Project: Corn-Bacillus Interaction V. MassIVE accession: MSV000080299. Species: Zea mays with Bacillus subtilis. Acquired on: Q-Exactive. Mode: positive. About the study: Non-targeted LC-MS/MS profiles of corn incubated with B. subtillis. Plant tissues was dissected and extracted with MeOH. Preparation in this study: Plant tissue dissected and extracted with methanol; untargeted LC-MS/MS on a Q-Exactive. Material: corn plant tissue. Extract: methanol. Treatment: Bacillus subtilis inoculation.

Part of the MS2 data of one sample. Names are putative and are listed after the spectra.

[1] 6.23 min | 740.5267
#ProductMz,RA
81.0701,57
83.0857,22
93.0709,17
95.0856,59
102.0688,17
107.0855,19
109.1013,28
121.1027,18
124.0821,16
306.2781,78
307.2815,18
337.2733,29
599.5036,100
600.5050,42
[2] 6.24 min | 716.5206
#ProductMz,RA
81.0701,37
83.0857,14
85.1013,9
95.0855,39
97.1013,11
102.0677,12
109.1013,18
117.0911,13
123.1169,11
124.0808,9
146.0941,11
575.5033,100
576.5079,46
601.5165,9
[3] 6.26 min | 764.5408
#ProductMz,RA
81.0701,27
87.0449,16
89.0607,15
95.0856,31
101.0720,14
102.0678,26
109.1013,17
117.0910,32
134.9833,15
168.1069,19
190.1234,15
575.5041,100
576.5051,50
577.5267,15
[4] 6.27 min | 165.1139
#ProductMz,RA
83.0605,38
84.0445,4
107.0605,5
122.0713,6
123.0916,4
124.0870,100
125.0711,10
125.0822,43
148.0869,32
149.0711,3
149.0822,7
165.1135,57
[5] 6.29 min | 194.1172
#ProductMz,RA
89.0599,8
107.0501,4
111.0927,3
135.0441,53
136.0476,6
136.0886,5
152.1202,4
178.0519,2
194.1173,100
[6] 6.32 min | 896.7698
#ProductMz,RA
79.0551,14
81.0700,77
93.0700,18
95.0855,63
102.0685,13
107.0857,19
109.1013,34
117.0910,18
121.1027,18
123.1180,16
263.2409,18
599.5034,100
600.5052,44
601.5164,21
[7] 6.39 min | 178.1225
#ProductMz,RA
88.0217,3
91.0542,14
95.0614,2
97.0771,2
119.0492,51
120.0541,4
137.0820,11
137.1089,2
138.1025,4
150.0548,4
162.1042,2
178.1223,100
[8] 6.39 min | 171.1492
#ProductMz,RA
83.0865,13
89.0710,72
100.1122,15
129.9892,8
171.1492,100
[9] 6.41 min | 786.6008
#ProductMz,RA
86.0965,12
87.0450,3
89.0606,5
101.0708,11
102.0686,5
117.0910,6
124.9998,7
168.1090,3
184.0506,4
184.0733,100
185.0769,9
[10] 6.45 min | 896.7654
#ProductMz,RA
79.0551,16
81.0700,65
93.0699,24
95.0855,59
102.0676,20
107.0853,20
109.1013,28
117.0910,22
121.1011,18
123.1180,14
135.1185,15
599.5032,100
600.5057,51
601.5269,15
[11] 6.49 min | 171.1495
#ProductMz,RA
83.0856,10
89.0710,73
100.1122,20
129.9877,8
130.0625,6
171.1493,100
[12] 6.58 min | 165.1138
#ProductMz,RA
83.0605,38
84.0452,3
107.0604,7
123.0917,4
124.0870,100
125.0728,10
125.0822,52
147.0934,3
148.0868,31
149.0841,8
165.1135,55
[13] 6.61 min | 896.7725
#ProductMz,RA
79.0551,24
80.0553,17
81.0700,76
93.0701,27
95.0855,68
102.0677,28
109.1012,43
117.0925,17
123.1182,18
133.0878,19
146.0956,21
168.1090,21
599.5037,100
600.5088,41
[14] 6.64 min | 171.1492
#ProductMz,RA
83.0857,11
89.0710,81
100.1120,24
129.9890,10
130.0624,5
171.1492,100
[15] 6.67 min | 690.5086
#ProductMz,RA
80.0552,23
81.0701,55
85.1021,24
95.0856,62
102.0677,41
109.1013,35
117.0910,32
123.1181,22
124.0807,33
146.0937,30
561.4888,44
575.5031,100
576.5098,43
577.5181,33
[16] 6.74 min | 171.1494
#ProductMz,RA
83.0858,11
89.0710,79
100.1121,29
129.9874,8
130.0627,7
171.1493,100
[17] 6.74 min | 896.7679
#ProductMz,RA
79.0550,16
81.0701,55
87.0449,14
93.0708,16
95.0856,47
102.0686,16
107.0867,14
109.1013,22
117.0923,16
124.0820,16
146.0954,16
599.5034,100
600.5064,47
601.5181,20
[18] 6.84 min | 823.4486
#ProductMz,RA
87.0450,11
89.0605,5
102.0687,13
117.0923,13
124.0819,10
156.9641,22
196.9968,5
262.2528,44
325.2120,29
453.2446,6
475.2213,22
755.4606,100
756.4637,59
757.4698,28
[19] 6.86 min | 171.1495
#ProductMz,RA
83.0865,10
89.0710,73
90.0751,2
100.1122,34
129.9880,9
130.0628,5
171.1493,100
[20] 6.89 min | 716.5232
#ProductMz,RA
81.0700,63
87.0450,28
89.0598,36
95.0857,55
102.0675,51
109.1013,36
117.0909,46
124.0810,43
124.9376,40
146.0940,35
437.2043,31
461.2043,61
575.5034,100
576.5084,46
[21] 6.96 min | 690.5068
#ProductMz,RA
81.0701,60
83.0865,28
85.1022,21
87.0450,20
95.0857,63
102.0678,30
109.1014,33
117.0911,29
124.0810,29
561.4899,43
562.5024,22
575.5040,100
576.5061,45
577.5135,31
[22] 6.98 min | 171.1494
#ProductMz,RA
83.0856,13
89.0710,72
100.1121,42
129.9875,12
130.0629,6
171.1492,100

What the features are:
1 (740.5267): Level 3: PE 36:4 | C41H74NO8P | [M+H]+.
2 (716.5206): Assigned ions: 575.5033 C37H67O4+, 95.0855 C7H11+. Lipid: PE 34:2 (C39H74NO8P, [M+H]+).
3 (764.5408): Lipid: PG 34:2 (C40H75O10P, [M+NH4]+).
4 (165.1139): Ion formula C8H13N4+; adduct and structure open.
5 (194.1172): Ion formula C11H16NO2+; adduct and structure open.
6 (896.7698): Peaks explained: 599.5034 C39H67O4+, 81.0700 C6H9+. [M+NH4]+ of TG 54:6, C57H98O6 (rule-based lipid annotation).
7 (178.1225): Ion formula C11H16NO+; adduct and structure open.
8 (171.1492): Fragment formulas: 100.1122 C6H14N+, 89.0710 C3H9N2O+, 83.0865 C6H11+. Likely formula C9H18N2O ([M+H]+, ion C9H19N2O+).
Structure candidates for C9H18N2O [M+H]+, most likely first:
- 0.23 1-Cyclohexyl-3-ethylurea, CCNC(=O)NC1CCCCC1
- 0.07 2-amino-N-cyclohexylpropanamide, CC(N)C(=O)NC1CCCCC1
- 0.70 not listed
9 (786.6008): [M+H]+ of PC 36:2, C44H84NO8P (rule-based lipid annotation). Only the total of carbons and double bonds is known.
10 (896.7654): Lipid: TG 54:6 (C57H98O6, [M+NH4]+).
11 (171.1495): Likely formula C9H18N2O ([M+H]+, ion C9H19N2O+).
Structure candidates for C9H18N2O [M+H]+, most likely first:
- 0.23 1-Cyclohexyl-3-ethylurea, CCNC(=O)NC1CCCCC1
- 0.07 2-amino-N-cyclohexylpropanamide, CC(N)C(=O)NC1CCCCC1
- 0.70 not listed
12 (165.1138): Ion formula C8H13N4+; adduct and structure open.
13 (896.7725): Fragments: 599.5037 C39H67O4+, 81.0700 C6H9+. Ion formula C57H102NO6+; adduct and structure open.
14 (171.1492): Likely formula C9H18N2O ([M+H]+, ion C9H19N2O+).
Structure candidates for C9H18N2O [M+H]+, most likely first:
- 0.23 1-Cyclohexyl-3-ethylurea, CCNC(=O)NC1CCCCC1
- 0.07 2-amino-N-cyclohexylpropanamide, CC(N)C(=O)NC1CCCCC1
- 0.70 not listed
15 (690.5086): Main product ions: 576.5098 C33H71NO4P+, 561.4888 C36H65O4+, 117.0910 C6H13O2+, 109.1013 C8H13+, 95.0856 C7H11+, 81.0701 C6H9+. Ion formula C37H73NO8P+; adduct and structure open. Class: Glycerophospholipids.
16 (171.1494): Likely formula C9H18N2O ([M+H]+, ion C9H19N2O+).
Structure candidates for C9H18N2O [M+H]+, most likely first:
- 0.23 1-Cyclohexyl-3-ethylurea, CCNC(=O)NC1CCCCC1
- 0.07 2-amino-N-cyclohexylpropanamide, CC(N)C(=O)NC1CCCCC1
- 0.70 not listed
17 (896.7679): triacylglycerol; TG 54:6; C57H98O6; [M+NH4]+. Sum composition; the individual chains are not resolved.
18 (823.4486): Not annotated.
19 (171.1495): Likely formula C9H18N2O ([M+H]+, ion C9H19N2O+).
Structure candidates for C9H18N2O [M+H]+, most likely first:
- 0.23 1-Cyclohexyl-3-ethylurea, CCNC(=O)NC1CCCCC1
- 0.07 2-amino-N-cyclohexylpropanamide, CC(N)C(=O)NC1CCCCC1
- 0.70 not listed
20 (716.5232): phosphatidylethanolamine; PE 34:2; C39H74NO8P; [M+H]+.
21 (690.5068): Ion formula C37H73NO8P+; adduct and structure open.
22 (171.1494): Likely formula C9H18N2O ([M+H]+, ion C9H19N2O+).
Structure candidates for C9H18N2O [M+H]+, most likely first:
- 0.23 1-Cyclohexyl-3-ethylurea, CCNC(=O)NC1CCCCC1
- 0.07 2-amino-N-cyclohexylpropanamide, CC(N)C(=O)NC1CCCCC1
- 0.70 not listed
